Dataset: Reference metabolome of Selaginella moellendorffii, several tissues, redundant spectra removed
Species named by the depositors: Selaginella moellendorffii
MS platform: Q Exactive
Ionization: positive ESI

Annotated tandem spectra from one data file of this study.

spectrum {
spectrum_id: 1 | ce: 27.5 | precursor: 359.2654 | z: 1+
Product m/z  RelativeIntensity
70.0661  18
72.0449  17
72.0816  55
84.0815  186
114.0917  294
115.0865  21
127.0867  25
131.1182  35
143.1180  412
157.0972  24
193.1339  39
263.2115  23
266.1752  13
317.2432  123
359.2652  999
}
Likely formula C17H34N4O4 ([M+H]+, ion C17H35N4O4+). Estimated probability 0.86.
Assigned peaks: 359.2652 C17H35N4O4+ precursor; 317.2432 C16H33N2O4+ (loss of CH2N2); 263.2115 C16H27N2O+ (loss of CH8N2O3); 193.1339 C11H17N2O+; 157.0972 C7H13N2O2+; 143.1180 C7H15N2O+; 131.1182 C6H15N2O+; 127.0867 C6H11N2O+; 115.0865 C5H11N2O+; 114.0917 C6H12NO+; 84.0815 C5H10N+; 72.0816 C4H10N+; 72.0449 C3H6NO+; 70.0661 C4H8N+

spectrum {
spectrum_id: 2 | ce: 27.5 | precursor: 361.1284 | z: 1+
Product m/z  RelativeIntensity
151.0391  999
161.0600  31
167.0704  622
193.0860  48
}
Ion formula C19H21O7+; adduct and structure open. Estimated probability 0.99.
Assigned peaks: 193.0860 C11H13O3+; 167.0704 C9H11O3+; 151.0391 C8H7O3+

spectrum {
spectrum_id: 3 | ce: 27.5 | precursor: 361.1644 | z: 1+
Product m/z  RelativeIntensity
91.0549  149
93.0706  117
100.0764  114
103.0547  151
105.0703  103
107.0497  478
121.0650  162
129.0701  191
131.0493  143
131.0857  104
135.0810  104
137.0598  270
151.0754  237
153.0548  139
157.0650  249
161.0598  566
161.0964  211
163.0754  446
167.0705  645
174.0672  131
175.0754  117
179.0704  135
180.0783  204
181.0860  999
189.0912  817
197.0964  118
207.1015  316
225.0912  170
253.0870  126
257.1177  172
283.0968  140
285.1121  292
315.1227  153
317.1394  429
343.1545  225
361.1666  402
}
Ion formula C20H25O6+; adduct and structure open. Estimated probability 1.00.
Assigned peaks: 361.1666 C20H25O6+ precursor; 343.1545 C20H23O5+ (loss of H2O); 317.1394 C18H21O5+ (loss of C2H4O); 315.1227 C18H19O5+ (loss of C2H6O); 285.1121 C17H17O4+ (loss of C3H8O2); 283.0968 C17H15O4+ (loss of C3H10O2); 257.1177 C16H17O3+; 225.0912 C15H13O2+; 207.1015 C12H15O3+; 197.0964 C14H13O+; 189.0912 C12H13O2+; 181.0860 C10H13O3+; 180.0783 C10H12O3+•; 179.0704 C10H11O3+; 175.0754 C11H11O2+; 174.0672 C11H10O2+•; 167.0705 C9H11O3+; 163.0754 C10H11O2+; 161.0964 C11H13O+; 161.0598 C10H9O2+; 157.0650 C11H9O+; 153.0548 C8H9O3+; 151.0754 C9H11O2+; 137.0598 C8H9O2+; 135.0810 C9H11O+; 131.0857 C10H11+; 131.0493 C9H7O+; 129.0701 C10H9+; 121.0650 C8H9O+; 107.0497 C7H7O+; 105.0703 C8H9+; 103.0547 C8H7+; 93.0706 C7H9+; 91.0549 C7H7+

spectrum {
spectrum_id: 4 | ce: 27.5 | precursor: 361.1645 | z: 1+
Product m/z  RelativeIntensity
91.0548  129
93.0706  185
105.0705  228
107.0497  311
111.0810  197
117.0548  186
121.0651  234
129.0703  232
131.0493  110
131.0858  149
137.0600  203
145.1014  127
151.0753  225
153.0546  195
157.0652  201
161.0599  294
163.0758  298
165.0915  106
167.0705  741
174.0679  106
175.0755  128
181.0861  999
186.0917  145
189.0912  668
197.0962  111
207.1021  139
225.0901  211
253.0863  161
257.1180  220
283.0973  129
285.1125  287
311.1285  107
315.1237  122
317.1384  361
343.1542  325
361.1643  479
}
Ion formula C20H25O6+; adduct and structure open. Estimated probability 1.00.
Assigned peaks: 361.1643 C20H25O6+ precursor; 343.1542 C20H23O5+ (loss of H2O); 317.1384 C18H21O5+ (loss of C2H4O); 315.1237 C18H19O5+ (loss of C2H6O); 311.1285 C19H19O4+ (loss of CH6O2); 285.1125 C17H17O4+ (loss of C3H8O2); 283.0973 C17H15O4+ (loss of C3H10O2); 257.1180 C16H17O3+; 207.1021 C12H15O3+; 197.0962 C14H13O+; 189.0912 C12H13O2+; 181.0861 C10H13O3+; 175.0755 C11H11O2+; 174.0679 C11H10O2+•; 167.0705 C9H11O3+; 165.0915 C10H13O2+; 163.0758 C10H11O2+; 161.0599 C10H9O2+; 157.0652 C11H9O+; 153.0546 C8H9O3+; 151.0753 C9H11O2+; 145.1014 C11H13+; 137.0600 C8H9O2+; 131.0858 C10H11+; 131.0493 C9H7O+; 129.0703 C10H9+; 121.0651 C8H9O+; 117.0548 C5H9O3+; 111.0810 C7H11O+; 107.0497 C7H7O+; 105.0705 C8H9+; 93.0706 C7H9+; 91.0548 C7H7+

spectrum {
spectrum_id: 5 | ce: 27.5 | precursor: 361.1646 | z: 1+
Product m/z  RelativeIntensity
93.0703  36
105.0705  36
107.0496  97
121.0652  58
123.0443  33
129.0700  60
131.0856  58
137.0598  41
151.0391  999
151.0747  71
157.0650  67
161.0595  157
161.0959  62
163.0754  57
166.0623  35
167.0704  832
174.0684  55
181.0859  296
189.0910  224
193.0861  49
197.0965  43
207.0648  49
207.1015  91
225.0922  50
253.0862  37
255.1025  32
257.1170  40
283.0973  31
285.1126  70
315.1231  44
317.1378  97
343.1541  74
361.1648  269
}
Likely formula C20H24O6 ([M+H]+, ion C20H25O6+). Estimated probability 0.85.
Assigned peaks: 361.1648 C20H25O6+ precursor; 343.1541 C20H23O5+ (loss of H2O); 317.1378 C18H21O5+ (loss of C2H4O); 315.1231 C18H19O5+ (loss of C2H6O); 285.1126 C17H17O4+ (loss of C3H8O2); 257.1170 C16H17O3+; 225.0922 C15H13O2+; 207.1015 C12H15O3+; 207.0648 C11H11O4+; 197.0965 C14H13O+; 193.0861 C11H13O3+; 189.0910 C12H13O2+; 181.0859 C10H13O3+; 167.0704 C9H11O3+; 163.0754 C10H11O2+; 161.0959 C11H13O+; 161.0595 C10H9O2+; 157.0650 C11H9O+; 151.0747 C9H11O2+; 151.0391 C8H7O3+; 137.0598 C8H9O2+; 131.0856 C10H11+; 129.0700 C10H9+; 121.0652 C8H9O+; 107.0496 C7H7O+

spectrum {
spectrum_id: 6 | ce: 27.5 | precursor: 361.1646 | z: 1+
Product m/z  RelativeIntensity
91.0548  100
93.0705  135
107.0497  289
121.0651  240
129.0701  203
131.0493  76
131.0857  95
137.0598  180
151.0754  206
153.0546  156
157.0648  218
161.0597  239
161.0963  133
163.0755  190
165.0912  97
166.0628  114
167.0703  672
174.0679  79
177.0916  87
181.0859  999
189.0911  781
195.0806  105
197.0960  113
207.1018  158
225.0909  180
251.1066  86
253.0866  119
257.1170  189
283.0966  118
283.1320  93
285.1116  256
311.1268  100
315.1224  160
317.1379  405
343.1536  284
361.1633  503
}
Ion formula C20H25O6+; adduct and structure open. Estimated probability 1.00.
Assigned peaks: 361.1633 C20H25O6+ precursor; 343.1536 C20H23O5+ (loss of H2O); 317.1379 C18H21O5+ (loss of C2H4O); 315.1224 C18H19O5+ (loss of C2H6O); 283.0966 C17H15O4+ (loss of C3H10O2); 257.1170 C16H17O3+; 251.1066 C17H15O2+; 225.0909 C15H13O2+; 207.1018 C12H15O3+; 197.0960 C14H13O+; 195.0806 C14H11O+; 189.0911 C12H13O2+; 181.0859 C10H13O3+; 177.0916 C11H13O2+; 167.0703 C9H11O3+; 166.0628 C9H10O3+•; 165.0912 C10H13O2+; 163.0755 C10H11O2+; 161.0963 C11H13O+; 161.0597 C10H9O2+; 157.0648 C11H9O+; 153.0546 C8H9O3+; 151.0754 C9H11O2+; 137.0598 C8H9O2+; 131.0857 C10H11+; 131.0493 C9H7O+; 129.0701 C10H9+; 121.0651 C8H9O+; 107.0497 C7H7O+; 93.0705 C7H9+; 91.0548 C7H7+

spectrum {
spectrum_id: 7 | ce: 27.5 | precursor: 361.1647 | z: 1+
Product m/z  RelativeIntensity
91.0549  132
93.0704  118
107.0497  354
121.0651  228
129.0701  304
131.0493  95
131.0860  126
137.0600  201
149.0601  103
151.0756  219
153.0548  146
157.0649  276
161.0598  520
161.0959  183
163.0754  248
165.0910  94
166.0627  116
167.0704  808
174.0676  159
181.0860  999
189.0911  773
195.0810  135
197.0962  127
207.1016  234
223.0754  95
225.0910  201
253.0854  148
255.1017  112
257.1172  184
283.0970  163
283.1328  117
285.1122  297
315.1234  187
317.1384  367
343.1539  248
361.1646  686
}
Ion formula C20H25O6+; adduct and structure open. Estimated probability 1.00.
Assigned peaks: 361.1646 C20H25O6+ precursor; 343.1539 C20H23O5+ (loss of H2O); 317.1384 C18H21O5+ (loss of C2H4O); 315.1234 C18H19O5+ (loss of C2H6O); 285.1122 C17H17O4+ (loss of C3H8O2); 283.1328 C18H19O3+ (loss of C2H6O3); 283.0970 C17H15O4+ (loss of C3H10O2); 257.1172 C16H17O3+; 255.1017 C16H15O3+; 225.0910 C15H13O2+; 207.1016 C12H15O3+; 197.0962 C14H13O+; 195.0810 C14H11O+; 189.0911 C12H13O2+; 181.0860 C10H13O3+; 174.0676 C11H10O2+•; 167.0704 C9H11O3+; 166.0627 C9H10O3+•; 165.0910 C10H13O2+; 163.0754 C10H11O2+; 161.0959 C11H13O+; 161.0598 C10H9O2+; 157.0649 C11H9O+; 153.0548 C8H9O3+; 151.0756 C9H11O2+; 149.0601 C9H9O2+; 137.0600 C8H9O2+; 131.0860 C10H11+; 131.0493 C9H7O+; 129.0701 C10H9+; 121.0651 C8H9O+; 107.0497 C7H7O+; 93.0704 C7H9+; 91.0549 C7H7+

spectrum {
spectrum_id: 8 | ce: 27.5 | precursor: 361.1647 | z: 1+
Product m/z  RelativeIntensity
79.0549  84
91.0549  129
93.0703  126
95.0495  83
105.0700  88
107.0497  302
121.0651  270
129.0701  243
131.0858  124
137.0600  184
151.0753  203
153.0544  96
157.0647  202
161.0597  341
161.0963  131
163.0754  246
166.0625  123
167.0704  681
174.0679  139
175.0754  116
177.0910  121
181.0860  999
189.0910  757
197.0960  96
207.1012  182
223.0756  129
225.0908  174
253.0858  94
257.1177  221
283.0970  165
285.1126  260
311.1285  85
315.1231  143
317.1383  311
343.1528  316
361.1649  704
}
Ion formula C20H25O6+; adduct and structure open. Estimated probability 1.00.
Assigned peaks: 361.1649 C20H25O6+ precursor; 317.1383 C18H21O5+ (loss of C2H4O); 315.1231 C18H19O5+ (loss of C2H6O); 311.1285 C19H19O4+ (loss of CH6O2); 285.1126 C17H17O4+ (loss of C3H8O2); 283.0970 C17H15O4+ (loss of C3H10O2); 257.1177 C16H17O3+; 225.0908 C15H13O2+; 207.1012 C12H15O3+; 197.0960 C14H13O+; 189.0910 C12H13O2+; 181.0860 C10H13O3+; 177.0910 C11H13O2+; 175.0754 C11H11O2+; 174.0679 C11H10O2+•; 167.0704 C9H11O3+; 166.0625 C9H10O3+•; 163.0754 C10H11O2+; 161.0963 C11H13O+; 161.0597 C10H9O2+; 157.0647 C11H9O+; 153.0544 C8H9O3+; 151.0753 C9H11O2+; 137.0600 C8H9O2+; 131.0858 C10H11+; 129.0701 C10H9+; 121.0651 C8H9O+; 107.0497 C7H7O+; 105.0700 C8H9+; 95.0495 C6H7O+; 93.0703 C7H9+; 91.0549 C7H7+; 79.0549 C6H7+

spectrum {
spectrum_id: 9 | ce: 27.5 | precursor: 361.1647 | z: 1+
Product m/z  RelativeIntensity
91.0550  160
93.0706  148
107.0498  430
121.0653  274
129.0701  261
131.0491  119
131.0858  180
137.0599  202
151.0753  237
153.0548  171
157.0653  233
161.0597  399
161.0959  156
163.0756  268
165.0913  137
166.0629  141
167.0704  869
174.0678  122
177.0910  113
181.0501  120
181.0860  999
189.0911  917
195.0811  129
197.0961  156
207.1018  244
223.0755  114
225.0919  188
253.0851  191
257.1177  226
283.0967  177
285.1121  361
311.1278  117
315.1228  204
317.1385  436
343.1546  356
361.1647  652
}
Ion formula C20H25O6+; adduct and structure open. Estimated probability 1.00.
Assigned peaks: 361.1647 C20H25O6+ precursor; 343.1546 C20H23O5+ (loss of H2O); 317.1385 C18H21O5+ (loss of C2H4O); 315.1228 C18H19O5+ (loss of C2H6O); 311.1278 C19H19O4+ (loss of CH6O2); 285.1121 C17H17O4+ (loss of C3H8O2); 283.0967 C17H15O4+ (loss of C3H10O2); 257.1177 C16H17O3+; 225.0919 C15H13O2+; 207.1018 C12H15O3+; 197.0961 C14H13O+; 195.0811 C14H11O+; 189.0911 C12H13O2+; 181.0860 C10H13O3+; 181.0501 C9H9O4+; 177.0910 C11H13O2+; 174.0678 C11H10O2+•; 167.0704 C9H11O3+; 166.0629 C9H10O3+•; 165.0913 C10H13O2+; 163.0756 C10H11O2+; 161.0959 C11H13O+; 161.0597 C10H9O2+; 157.0653 C11H9O+; 153.0548 C8H9O3+; 151.0753 C9H11O2+; 137.0599 C8H9O2+; 131.0858 C10H11+; 131.0491 C9H7O+; 129.0701 C10H9+; 121.0653 C8H9O+; 107.0498 C7H7O+; 93.0706 C7H9+; 91.0550 C7H7+

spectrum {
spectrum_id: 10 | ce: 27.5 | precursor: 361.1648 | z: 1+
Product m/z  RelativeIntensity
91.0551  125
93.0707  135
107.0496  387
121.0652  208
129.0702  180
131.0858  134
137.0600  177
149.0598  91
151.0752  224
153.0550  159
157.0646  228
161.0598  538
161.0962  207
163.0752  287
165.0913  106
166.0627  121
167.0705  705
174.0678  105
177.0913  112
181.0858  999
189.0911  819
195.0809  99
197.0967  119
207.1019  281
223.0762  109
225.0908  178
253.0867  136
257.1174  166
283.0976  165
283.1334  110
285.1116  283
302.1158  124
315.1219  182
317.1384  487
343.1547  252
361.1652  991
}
Ion formula C20H25O6+; adduct and structure open. Estimated probability 1.00.
Assigned peaks: 361.1652 C20H25O6+ precursor; 343.1547 C20H23O5+ (loss of H2O); 317.1384 C18H21O5+ (loss of C2H4O); 302.1158 C17H18O5+•; 285.1116 C17H17O4+ (loss of C3H8O2); 283.1334 C18H19O3+ (loss of C2H6O3); 283.0976 C17H15O4+ (loss of C3H10O2); 257.1174 C16H17O3+; 225.0908 C15H13O2+; 207.1019 C12H15O3+; 197.0967 C14H13O+; 195.0809 C14H11O+; 189.0911 C12H13O2+; 181.0858 C10H13O3+; 177.0913 C11H13O2+; 174.0678 C11H10O2+•; 167.0705 C9H11O3+; 166.0627 C9H10O3+•; 165.0913 C10H13O2+; 163.0752 C10H11O2+; 161.0962 C11H13O+; 161.0598 C10H9O2+; 157.0646 C11H9O+; 153.0550 C8H9O3+; 151.0752 C9H11O2+; 149.0598 C9H9O2+; 137.0600 C8H9O2+; 131.0858 C10H11+; 129.0702 C10H9+; 121.0652 C8H9O+; 107.0496 C7H7O+; 93.0707 C7H9+; 91.0551 C7H7+

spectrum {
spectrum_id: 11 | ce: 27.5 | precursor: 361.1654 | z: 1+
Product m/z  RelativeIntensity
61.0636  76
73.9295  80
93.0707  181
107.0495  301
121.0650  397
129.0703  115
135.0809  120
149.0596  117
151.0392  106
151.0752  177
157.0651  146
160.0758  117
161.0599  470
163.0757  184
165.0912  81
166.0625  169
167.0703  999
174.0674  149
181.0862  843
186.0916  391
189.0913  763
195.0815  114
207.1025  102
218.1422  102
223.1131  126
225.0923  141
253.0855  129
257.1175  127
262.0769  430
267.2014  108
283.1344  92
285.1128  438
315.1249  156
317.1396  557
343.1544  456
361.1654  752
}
Ion formula C20H25O6+; adduct and structure open. Estimated probability 0.99.
Assigned peaks: 361.1654 C20H25O6+ precursor; 343.1544 C20H23O5+ (loss of H2O); 317.1396 C18H21O5+ (loss of C2H4O); 285.1128 C17H17O4+ (loss of C3H8O2); 283.1344 C18H19O3+ (loss of C2H6O3); 257.1175 C16H17O3+; 225.0923 C15H13O2+; 223.1131 C16H15O+; 207.1025 C12H15O3+; 195.0815 C14H11O+; 189.0913 C12H13O2+; 181.0862 C10H13O3+; 174.0674 C11H10O2+•; 167.0703 C9H11O3+; 166.0625 C9H10O3+•; 165.0912 C10H13O2+; 163.0757 C10H11O2+; 161.0599 C10H9O2+; 157.0651 C11H9O+; 151.0752 C9H11O2+; 151.0392 C8H7O3+; 149.0596 C9H9O2+; 135.0809 C9H11O+; 129.0703 C10H9+; 121.0650 C8H9O+; 107.0495 C7H7O+; 93.0707 C7H9+

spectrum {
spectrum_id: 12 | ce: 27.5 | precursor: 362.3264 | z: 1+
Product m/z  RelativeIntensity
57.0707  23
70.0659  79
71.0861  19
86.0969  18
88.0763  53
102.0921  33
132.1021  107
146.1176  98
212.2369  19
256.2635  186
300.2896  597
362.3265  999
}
Ion formula C20H44NO4+; adduct and structure open. Likely class: Organonitrogen compounds. Estimated probability 1.00.
Assigned peaks: 362.3265 C20H44NO4+ precursor; 300.2896 C18H38NO2+ (loss of C2H6O2); 256.2635 C16H34NO+; 146.1176 C7H16NO2+; 132.1021 C6H14NO2+; 102.0921 C5H12NO+; 88.0763 C4H10NO+; 70.0659 C4H8N+
